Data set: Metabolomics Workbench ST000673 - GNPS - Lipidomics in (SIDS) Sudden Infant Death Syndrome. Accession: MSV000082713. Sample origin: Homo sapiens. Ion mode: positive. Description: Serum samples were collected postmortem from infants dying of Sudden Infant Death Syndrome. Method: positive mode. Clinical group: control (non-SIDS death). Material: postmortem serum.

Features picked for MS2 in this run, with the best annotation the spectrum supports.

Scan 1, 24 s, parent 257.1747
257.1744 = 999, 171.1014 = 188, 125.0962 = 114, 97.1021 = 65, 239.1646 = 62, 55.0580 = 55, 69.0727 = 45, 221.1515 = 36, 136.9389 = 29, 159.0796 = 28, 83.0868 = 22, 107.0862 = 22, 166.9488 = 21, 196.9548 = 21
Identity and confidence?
The ion is C14H25O4+. Estimated probability 0.90.
Possible structures for C14H24O4 [M+H]+ (probability): 3,3-dimethyl-1,5-dioxacyclotetradecane-6,14-dione, CC1(C)COC(=O)CCCCCCCC(=O)OC1: 0.26 | 1,7-dioxacyclohexadecane-8,16-dione, O=C1CCCCCCCC(=O)OCCCCCO1: 0.13 | something else: 0.61
Peak formulas, by exact mass: 97.1021 C7H13+ | 107.0862 C8H11+ | 125.0962 C8H13O+ | 159.0796 C11H11O+ (loss of C3H14O3) | 171.1014 C9H15O3+ (loss of C5H10O) | 239.1646 C14H23O3+ (loss of H2O) | 257.1744 precursor

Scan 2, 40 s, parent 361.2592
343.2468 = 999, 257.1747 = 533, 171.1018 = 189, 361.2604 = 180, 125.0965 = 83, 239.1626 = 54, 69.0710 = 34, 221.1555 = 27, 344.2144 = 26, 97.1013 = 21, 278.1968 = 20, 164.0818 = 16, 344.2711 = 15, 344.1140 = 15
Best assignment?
Likely formula C19H36O6 ([M+H]+, ion C19H37O6+). Estimated probability 0.97.
Possible structures for C19H36O6 [M+H]+ (probability): bis(5-hydroxypentyl) nonanedioate, O=C(CCCCCCCC(=O)OCCCCCO)OCCCCCO: 0.18 | something else: 0.82
Peak formulas, by exact mass: 125.0965 C8H13O+ | 171.1018 C9H15O3+ | 257.1747 C14H25O4+ | 343.2468 C19H35O5+ (loss of H2O) | 361.2604 precursor

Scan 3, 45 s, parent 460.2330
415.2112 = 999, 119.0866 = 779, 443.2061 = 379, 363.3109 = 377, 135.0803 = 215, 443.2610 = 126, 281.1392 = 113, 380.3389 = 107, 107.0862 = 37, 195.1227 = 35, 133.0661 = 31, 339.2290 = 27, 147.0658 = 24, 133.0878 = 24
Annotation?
Likely formula C25H30O7 ([M+NH4]+, ion C25H34NO7+). Estimated probability 0.92.
Peak formulas, by exact mass: 119.0866 C9H11+ | 135.0803 C9H11O+ | 281.1392 C15H21O5+ | 415.2112 C24H31O6+ (loss of CH3NO) | 443.2061 C25H31O7+ (loss of NH3)

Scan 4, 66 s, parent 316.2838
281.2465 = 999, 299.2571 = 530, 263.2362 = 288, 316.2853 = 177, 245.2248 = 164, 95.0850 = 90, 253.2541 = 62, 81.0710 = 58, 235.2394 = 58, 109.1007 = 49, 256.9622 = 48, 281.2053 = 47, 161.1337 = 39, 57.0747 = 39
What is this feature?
Likely formula C18H34O3 ([M+NH4]+, ion C18H38NO3+). Estimated probability 0.97.
Possible structures for C18H34O3 [M+NH4]+ (probability): 10-Oxooctadecanoic acid, CCCCCCCCC(=O)CCCCCCCCC(=O)O: 0.19 | FA 18:1+1O, CCCCCCCCC1OC1CCCCCCCC(=O)O: 0.13 | 9-Oxooctadecanoic acid, CCCCCCCCCC(=O)CCCCCCCC(=O)O: 0.10 | 8-oxo-octadecanoic acid, CCCCCCCCCCC(=O)CCCCCCC(=O)O: 0.03 | 12-Oxooctadecanoic acid, CCCCCCC(=O)CCCCCCCCCCC(=O)O: 0.03 | something else: 0.52
Peak formulas, by exact mass: 95.0850 C7H11+ | 109.1007 C8H13+ | 245.2248 C18H29+ (loss of H9NO3) | 253.2541 C17H33O+ (loss of CH5NO2) | 263.2362 C18H31O+ (loss of 2 H2O + NH3) | 281.2465 C18H33O2+ (loss of H2O + NH3) | 299.2571 C18H35O3+ (loss of NH3) | 316.2853 precursor

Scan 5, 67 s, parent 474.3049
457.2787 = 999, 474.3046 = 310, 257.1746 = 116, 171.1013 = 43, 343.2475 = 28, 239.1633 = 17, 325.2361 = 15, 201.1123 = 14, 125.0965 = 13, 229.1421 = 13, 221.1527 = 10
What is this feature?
Formula only (level 4): ion C24H44NO8+; adduct uncertain.
Peak formulas, by exact mass: 171.1013 C9H15O3+ | 257.1746 C14H25O4+ | 457.2787 C24H41O8+ (loss of NH3) | 474.3046 precursor

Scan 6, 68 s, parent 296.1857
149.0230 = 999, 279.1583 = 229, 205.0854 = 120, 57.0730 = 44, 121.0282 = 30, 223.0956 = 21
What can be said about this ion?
[M+NH4]+ of C16H22O4: Dibutyl phthalate, CCCCOC(=O)c1ccccc1C(=O)OCCCC, or an isomer much like it. Class: Benzene and substituted derivatives. Estimated probability 0.90.
Possible structures for C16H22O4 [M+NH4]+ (probability): Dibutyl phthalate, CCCCOC(=O)c1ccccc1C(=O)OCCCC: 0.90 | Diisobutyl phthalate, CC(C)COC(=O)c1ccccc1C(=O)OCC(C)C: 0.03 | something else: 0.07
Peak formulas, by exact mass: 149.0230 C8H5O3+ | 279.1583 C16H23O4+ (loss of NH3)

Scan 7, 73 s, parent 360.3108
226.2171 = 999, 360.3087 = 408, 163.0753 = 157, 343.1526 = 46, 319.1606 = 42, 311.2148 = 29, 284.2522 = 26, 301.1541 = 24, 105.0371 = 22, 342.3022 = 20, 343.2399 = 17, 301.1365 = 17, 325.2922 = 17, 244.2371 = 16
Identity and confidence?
The ion is C20H42NO4+. Estimated probability 0.90.
Peak formulas, by exact mass: 226.2171 C14H28NO+ | 360.3087 precursor

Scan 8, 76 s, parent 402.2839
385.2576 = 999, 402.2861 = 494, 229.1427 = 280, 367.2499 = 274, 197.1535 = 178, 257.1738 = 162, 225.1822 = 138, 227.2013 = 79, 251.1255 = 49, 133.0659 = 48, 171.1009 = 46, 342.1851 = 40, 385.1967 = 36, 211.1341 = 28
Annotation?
Ion C21H40NO6+; neutral C21H36O6, RDBE 4; structure open.
Peak formulas, by exact mass: 171.1009 C9H15O3+ | 197.1535 C12H21O2+ | 227.2013 C14H27O2+ | 229.1427 C12H21O4+ | 257.1738 C14H25O4+ | 367.2499 C21H35O5+ (loss of H2O + NH3) | 385.2576 C21H37O6+ (loss of NH3) | 402.2861 precursor

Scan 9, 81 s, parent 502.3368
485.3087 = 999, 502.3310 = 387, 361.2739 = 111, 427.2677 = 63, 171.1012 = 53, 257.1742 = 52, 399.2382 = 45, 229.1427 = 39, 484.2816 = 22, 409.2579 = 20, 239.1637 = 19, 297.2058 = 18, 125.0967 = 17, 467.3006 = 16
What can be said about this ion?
Likely formula C26H44O8 ([M+NH4]+, ion C26H48NO8+). Estimated probability 0.96.
Peak formulas, by exact mass: 171.1012 C9H15O3+ | 257.1742 C14H25O4+ | 361.2739 C23H37O3+ | 399.2382 C21H35O7+ | 427.2677 C23H39O7+ (loss of C3H9NO) | 485.3087 C26H45O8+ (loss of NH3)

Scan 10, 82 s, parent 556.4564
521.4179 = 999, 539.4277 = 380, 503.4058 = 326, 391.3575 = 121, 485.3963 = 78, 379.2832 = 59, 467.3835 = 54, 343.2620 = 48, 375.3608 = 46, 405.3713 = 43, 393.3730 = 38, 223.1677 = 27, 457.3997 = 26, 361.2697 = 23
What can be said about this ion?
Tentative composition C32H62NO6+. Estimated probability 0.59.
Possible structures for C32H58O6 [M+NH4]+ (probability): 13,20-dioxodotriacontanedioic acid, O=C(O)CCCCCCCCCCCC(=O)CCCCCCC(=O)CCCCCCCCCCCC(=O)O: 0.34 | something else: 0.66
Peak formulas, by exact mass: 375.3608 C26H47O+ | 391.3575 C26H47O2+ | 405.3713 C27H49O2+ | 485.3963 C32H53O3+ (loss of H9NO3) | 503.4058 C32H55O4+ (loss of 2 H2O + NH3) | 521.4179 C32H57O5+ (loss of H2O + NH3) | 539.4277 C32H59O6+ (loss of NH3)

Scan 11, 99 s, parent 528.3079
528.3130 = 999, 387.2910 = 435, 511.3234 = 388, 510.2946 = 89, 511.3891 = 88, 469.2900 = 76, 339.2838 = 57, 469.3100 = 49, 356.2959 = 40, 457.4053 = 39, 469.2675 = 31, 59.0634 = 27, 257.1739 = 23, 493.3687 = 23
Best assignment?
lysophosphatidylethanolamine; LPE 22:5; C27H46NO7P; [M+H]+. Double-bond position and branching are not determined.
Peak formulas, by exact mass: 257.1739 C14H25O4+ | 356.2959 C24H38NO+ | 387.2910 C25H39O3+ | 469.3100 C26H46O5P+ (loss of CHNO2) | 510.2946 C27H45NO6P+ (loss of H2O) | 528.3130 precursor

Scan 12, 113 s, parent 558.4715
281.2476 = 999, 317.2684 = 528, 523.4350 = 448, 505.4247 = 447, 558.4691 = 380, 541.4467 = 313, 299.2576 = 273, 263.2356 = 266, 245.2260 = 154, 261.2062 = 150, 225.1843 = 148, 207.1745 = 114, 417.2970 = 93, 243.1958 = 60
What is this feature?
Tentative composition C32H64NO6+. Estimated probability 0.89.
Peak formulas, by exact mass: 207.1745 C14H23O+ | 225.1843 C14H25O2+ | 243.1958 C14H27O3+ | 245.2260 C18H29+ | 261.2062 C14H29O4+ | 263.2356 C18H31O+ | 281.2476 C18H33O2+ | 299.2576 C18H35O3+ | 317.2684 C18H37O4+ | 505.4247 C32H57O4+ (loss of 2 H2O + NH3) | 523.4350 C32H59O5+ (loss of H2O + NH3) | 541.4467 C32H61O6+ (loss of NH3) | 558.4691 precursor

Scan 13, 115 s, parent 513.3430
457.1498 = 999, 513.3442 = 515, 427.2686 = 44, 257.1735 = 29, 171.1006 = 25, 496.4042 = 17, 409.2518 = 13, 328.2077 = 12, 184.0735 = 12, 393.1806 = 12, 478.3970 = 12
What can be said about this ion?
Unassigned.

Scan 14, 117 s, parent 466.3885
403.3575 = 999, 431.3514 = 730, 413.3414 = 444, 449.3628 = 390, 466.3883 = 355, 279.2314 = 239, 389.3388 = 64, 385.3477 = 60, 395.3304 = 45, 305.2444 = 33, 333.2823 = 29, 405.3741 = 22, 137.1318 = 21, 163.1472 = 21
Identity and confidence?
The ion is C28H52NO4+. Estimated probability 1.00.
Peak formulas, by exact mass: 279.2314 C18H31O2+ | 385.3477 C27H45O+ (loss of CH7NO3) | 389.3388 C26H45O2+ (loss of C2H7NO2) | 395.3304 C28H43O+ (loss of H9NO3) | 403.3575 C27H47O2+ (loss of CH5NO2) | 413.3414 C28H45O2+ (loss of 2 H2O + NH3) | 431.3514 C28H47O3+ (loss of H2O + NH3) | 449.3628 C28H49O4+ (loss of NH3) | 466.3883 precursor

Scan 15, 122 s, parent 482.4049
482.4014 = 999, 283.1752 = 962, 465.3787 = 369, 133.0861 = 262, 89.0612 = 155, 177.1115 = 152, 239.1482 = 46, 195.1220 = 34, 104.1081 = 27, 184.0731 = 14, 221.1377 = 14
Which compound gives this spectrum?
Likely formula C25H52O7 ([M+NH4]+, ion C25H56NO7+). Estimated probability 0.94.
Possible structures for C25H52O7 [M+NH4]+ (probability): CCCCCCCCCCCCCOCCOCCOCCOCCOCCOCCO: 0.22 | CCCCCCCCCCCC(C)OCCOCCOCCOCCOCCOCCO (in silico): 0.10 | something else: 0.68
Peak formulas, by exact mass: 239.1482 C10H23O6+ | 283.1752 C12H27O7+ | 465.3787 C25H53O7+ (loss of NH3) | 482.4014 precursor

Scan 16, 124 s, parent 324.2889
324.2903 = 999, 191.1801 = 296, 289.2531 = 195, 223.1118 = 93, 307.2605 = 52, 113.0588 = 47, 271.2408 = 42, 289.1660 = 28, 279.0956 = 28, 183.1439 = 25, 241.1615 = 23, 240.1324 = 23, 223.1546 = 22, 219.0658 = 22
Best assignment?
The ion is C20H38NO2+. Estimated probability 0.99.
Peak formulas, by exact mass: 113.0588 C6H9O2+ | 191.1801 C14H23+ | 271.2408 C20H31+ (loss of 2 H2O + NH3) | 289.2531 C20H33O+ (loss of H2O + NH3) | 324.2903 precursor

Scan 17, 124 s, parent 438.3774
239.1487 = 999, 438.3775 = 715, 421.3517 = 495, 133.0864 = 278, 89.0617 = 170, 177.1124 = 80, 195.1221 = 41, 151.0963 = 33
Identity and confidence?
Likely formula C23H48O6 ([M+NH4]+, ion C23H52NO6+). Estimated probability 0.98.
Possible structures for C23H48O6 [M+NH4]+ (probability): 2-[2-[2-[2-(2-tridecoxyethoxy)ethoxy]ethoxy]ethoxy]ethanol, CCCCCCCCCCCCCOCCOCCOCCOCCOCCO: 0.20 | CCCCCCCCCCCC(C)OCCOCCOCCOCCOCCO (in silico): 0.08 | CC(C)CC(C)CCCC(C)CCOCCOCCOCCOCCOCCO: 0.03 | something else: 0.69
Peak formulas, by exact mass: 195.1221 C8H19O5+ | 239.1487 C10H23O6+ | 421.3517 C23H49O6+ (loss of NH3) | 438.3775 precursor

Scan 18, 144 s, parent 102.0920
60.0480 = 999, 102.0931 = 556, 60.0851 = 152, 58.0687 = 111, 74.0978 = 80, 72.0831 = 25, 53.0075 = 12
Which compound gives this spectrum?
Not annotated.

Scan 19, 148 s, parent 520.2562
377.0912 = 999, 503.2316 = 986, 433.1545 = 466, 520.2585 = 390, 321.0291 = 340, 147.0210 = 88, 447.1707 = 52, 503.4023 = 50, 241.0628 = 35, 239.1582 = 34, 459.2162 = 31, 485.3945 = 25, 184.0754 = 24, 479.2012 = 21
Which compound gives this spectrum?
C28H39KN3O4+ fits the precursor and fragments; [M+K]+ of C28H39N3O4. Structure not assigned.
Peak formulas, by exact mass: 147.0210 C7H8KO+ | 321.0291 C15H10KN2O4+ | 377.0912 C19H18KN2O4+ | 433.1545 C23H26KN2O4+ (loss of C5H13N) | 447.1707 C24H28KN2O4+ (loss of C4H11N) | 503.2316 C28H36KN2O4+ (loss of NH3) | 520.2585 precursor

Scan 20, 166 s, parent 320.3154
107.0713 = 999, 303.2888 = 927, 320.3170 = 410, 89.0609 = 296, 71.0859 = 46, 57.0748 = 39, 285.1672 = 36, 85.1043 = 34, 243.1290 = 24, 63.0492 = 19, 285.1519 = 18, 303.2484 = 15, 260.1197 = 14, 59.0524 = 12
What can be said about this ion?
Unassigned.

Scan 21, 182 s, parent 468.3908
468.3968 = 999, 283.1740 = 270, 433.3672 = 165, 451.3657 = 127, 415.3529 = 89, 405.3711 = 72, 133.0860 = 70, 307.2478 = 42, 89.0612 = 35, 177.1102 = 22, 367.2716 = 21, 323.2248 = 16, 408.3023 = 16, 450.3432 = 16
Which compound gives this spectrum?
No annotation.

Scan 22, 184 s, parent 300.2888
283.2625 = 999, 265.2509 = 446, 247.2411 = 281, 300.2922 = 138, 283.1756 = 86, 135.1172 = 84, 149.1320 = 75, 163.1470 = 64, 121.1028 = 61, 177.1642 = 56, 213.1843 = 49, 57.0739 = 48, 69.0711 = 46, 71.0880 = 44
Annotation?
The ion is C18H38NO2+. Estimated probability 1.00.
Peak formulas, by exact mass: 135.1172 C10H15+ | 149.1320 C11H17+ | 163.1470 C12H19+ | 213.1843 C13H25O2+ (loss of C5H13N) | 247.2411 C18H31+ (loss of 2 H2O + NH3) | 265.2509 C18H33O+ (loss of H2O + NH3) | 283.2625 C18H35O2+ (loss of NH3) | 300.2922 precursor

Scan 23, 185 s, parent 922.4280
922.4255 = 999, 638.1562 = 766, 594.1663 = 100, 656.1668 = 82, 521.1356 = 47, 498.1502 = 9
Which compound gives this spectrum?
Unassigned.

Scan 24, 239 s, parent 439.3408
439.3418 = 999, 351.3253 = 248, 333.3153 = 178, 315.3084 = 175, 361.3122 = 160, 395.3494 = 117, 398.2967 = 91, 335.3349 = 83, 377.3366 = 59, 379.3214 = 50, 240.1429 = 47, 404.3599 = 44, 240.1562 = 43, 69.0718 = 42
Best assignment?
The ion is C26H47O5+. Another ion of the same compound would help confirm this. Estimated probability 0.93.
Peak formulas, by exact mass: 333.3153 C23H41O+ | 351.3253 C23H43O2+ (loss of C3H4O3) | 361.3122 C24H41O2+ (loss of C2H6O3) | 379.3214 C24H43O3+ (loss of C2H4O2) | 395.3494 C25H47O3+ (loss of CO2) | 439.3418 precursor

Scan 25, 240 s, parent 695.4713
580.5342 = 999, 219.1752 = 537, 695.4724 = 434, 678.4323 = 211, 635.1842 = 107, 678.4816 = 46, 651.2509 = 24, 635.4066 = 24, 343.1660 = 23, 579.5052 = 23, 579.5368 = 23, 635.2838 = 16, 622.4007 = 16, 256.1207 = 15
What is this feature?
No confident match or formula.

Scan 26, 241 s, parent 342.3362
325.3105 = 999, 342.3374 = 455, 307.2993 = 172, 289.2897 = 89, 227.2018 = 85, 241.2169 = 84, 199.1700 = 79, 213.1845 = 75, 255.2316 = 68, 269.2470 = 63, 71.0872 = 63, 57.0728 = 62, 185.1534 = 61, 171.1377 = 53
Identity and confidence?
The ion is C21H44NO2+. Estimated probability 0.98.
Possible structures for C21H40O2 [M+NH4]+ (probability): 10-[(1R,2S)-2-octylcyclopropyl]decanoic acid, CCCCCCCCC1CC1CCCCCCCCCC(=O)O: 0.26 | CCCCCCC1CC1CCCCCCCCCCCC(=O)O (in silico): 0.06 | something else: 0.68
Peak formulas, by exact mass: 171.1377 C10H19O2+ | 185.1534 C11H21O2+ | 199.1700 C12H23O2+ | 213.1845 C13H25O2+ | 227.2018 C14H27O2+ | 241.2169 C15H29O2+ | 255.2316 C16H31O2+ (loss of C5H13N) | 269.2470 C17H33O2+ (loss of C4H11N) | 289.2897 C21H37+ (loss of 2 H2O + NH3) | 307.2993 C21H39O+ (loss of H2O + NH3) | 325.3105 C21H41O2+ (loss of NH3) | 342.3374 precursor

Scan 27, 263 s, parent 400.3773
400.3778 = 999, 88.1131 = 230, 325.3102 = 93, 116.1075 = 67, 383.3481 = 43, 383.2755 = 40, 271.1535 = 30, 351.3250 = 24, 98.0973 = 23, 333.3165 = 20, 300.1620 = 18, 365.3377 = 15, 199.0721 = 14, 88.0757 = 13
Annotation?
Likely formula C24H49NO3 ([M+H]+, ion C24H50NO3+). Estimated probability 0.94.
Possible structures for C24H49NO3 [M+H]+ (probability): N,N-bis(3-hydroxypropyl)octadecanamide, CCCCCCCCCCCCCCCCCC(=O)N(CCCO)CCCO: 0.10 | N,N-bis(2-hydroxypropyl)octadecanamide, CCCCCCCCCCCCCCCCCC(=O)N(CC(C)O)CC(C)O: 0.04 | something else: 0.86
Peak formulas, by exact mass: 88.0757 C4H10NO+ | 88.1131 C5H14N+ | 98.0973 C6H12N+ | 116.1075 C6H14NO+ | 325.3102 C21H41O2+ (loss of C3H9NO) | 333.3165 C23H41O+ (loss of CH9NO2) | 351.3250 C23H43O2+ (loss of CH7NO) | 400.3778 precursor

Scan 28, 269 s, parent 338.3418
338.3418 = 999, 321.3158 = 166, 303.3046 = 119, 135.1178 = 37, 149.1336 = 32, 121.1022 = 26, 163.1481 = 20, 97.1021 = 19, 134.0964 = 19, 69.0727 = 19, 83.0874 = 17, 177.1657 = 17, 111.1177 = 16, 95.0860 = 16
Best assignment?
The ion is C22H44NO+. Estimated probability 1.00.
Peak formulas, by exact mass: 95.0860 C7H11+ | 97.1021 C7H13+ | 111.1177 C8H15+ | 121.1022 C9H13+ | 135.1178 C10H15+ | 163.1481 C12H19+ | 303.3046 C22H39+ (loss of H2O + NH3) | 321.3158 C22H41O+ (loss of NH3) | 338.3418 precursor

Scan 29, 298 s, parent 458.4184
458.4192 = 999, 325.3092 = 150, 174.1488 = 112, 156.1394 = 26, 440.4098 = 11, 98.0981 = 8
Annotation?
Likely formula C27H55NO4 ([M+H]+, ion C27H56NO4+). Estimated probability 0.94.
Possible structures for C27H55NO4 [M+H]+ (probability): CCCCCCCCCCCCCCCCCC(=O)OC(C)CN(CC(C)O)CC(C)O (in silico): 0.10 | something else: 0.90
Peak formulas, by exact mass: 174.1488 C9H20NO2+ | 325.3092 C21H41O2+ | 440.4098 C27H54NO3+ (loss of H2O) | 458.4192 precursor

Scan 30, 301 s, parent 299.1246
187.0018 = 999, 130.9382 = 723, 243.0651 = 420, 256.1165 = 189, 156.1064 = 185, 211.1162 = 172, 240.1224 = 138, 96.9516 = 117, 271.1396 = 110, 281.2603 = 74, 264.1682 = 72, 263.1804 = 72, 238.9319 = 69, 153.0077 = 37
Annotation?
No confident match or formula.

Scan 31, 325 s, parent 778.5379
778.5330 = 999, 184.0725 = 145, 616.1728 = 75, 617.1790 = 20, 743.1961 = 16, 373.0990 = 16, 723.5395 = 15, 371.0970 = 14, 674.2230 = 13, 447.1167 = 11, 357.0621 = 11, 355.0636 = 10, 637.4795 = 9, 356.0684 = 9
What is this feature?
phosphatidylcholine; PC 36:6; C44H76NO8P; [M+H]+. Only the total of carbons and double bonds is known.
Peak formulas, by exact mass: 184.0725 C5H15NO4P+ | 778.5330 precursor

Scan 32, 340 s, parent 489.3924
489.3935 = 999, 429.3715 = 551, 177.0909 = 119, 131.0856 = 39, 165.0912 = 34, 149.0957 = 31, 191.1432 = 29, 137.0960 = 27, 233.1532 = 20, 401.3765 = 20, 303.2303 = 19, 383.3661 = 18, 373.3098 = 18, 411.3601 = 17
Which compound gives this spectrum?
The ion is C31H53O4+. Estimated probability 0.98.
Peak formulas, by exact mass: 131.0856 C10H11+ | 137.0960 C9H13O+ | 149.0957 C10H13O+ | 165.0912 C10H13O2+ | 177.0909 C11H13O2+ | 191.1432 C13H19O+ | 429.3715 C29H49O2+ (loss of C2H4O2) | 489.3935 precursor

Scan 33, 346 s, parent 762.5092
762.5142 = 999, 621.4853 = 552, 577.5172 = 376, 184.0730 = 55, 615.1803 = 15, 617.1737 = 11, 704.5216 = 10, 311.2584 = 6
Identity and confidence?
Precursor ion composition C43H73NO8P+; no structure assigned.
Peak formulas, by exact mass: 184.0730 C5H15NO4P+ | 577.5172 C37H69O4+ | 762.5142 precursor
